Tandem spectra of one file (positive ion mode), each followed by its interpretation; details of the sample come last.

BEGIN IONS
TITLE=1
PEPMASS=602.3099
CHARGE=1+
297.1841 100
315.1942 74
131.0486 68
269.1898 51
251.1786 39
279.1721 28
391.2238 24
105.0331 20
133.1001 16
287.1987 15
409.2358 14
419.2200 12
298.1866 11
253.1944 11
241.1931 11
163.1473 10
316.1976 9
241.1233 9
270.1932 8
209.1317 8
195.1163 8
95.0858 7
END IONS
Likely formula C36H40O7 ([M+NH4]+, ion C36H44NO7+). Eluted at 9.0 min.
Candidates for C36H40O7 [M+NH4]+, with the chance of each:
- latilagascene D, CC1=CC2C(CCC3(C)OC3C3C(O)C(COC(=O)c4ccccc4)CC3(OC(=O)C=Cc3ccccc3)C1=O)C2(C)C: 0.29
- other: 0.71

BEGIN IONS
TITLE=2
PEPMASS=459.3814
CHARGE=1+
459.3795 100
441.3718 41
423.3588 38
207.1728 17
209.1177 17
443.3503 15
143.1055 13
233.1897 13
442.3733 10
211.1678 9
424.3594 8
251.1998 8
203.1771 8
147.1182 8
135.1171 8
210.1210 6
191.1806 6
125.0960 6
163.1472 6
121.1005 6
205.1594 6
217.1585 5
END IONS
Composition C30H51O3+; not identified further. Eluted at 9.1 min.

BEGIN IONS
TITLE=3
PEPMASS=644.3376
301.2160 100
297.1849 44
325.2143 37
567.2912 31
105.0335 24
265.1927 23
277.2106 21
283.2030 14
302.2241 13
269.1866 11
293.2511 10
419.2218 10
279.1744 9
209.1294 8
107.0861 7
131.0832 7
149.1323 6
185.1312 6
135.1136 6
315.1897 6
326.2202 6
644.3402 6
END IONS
Unassigned. Eluted at 9.1 min.

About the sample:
Source: Euphorbia lagascae
Mass spectrometer: maXis
Preparation in this study: Frozen whole plants ground, extracted with ethyl acetate then acetonitrile under sonication, redissolved at 10 mg/ml in methanol/acetonitrile 3:7 with ammonium formate; qTOF maXis II, ESI positive, reverse phase C18.
Material: whole plant, pooled specimens
Setting: botanical garden greenhouse
Method: LC-MS/MS reverse phase C18, ESI positive, qTOF maXis II
Extract: ethyl acetate then acetonitrile
Title: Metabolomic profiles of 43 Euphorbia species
Keywords: Euphorbia, LC-MS
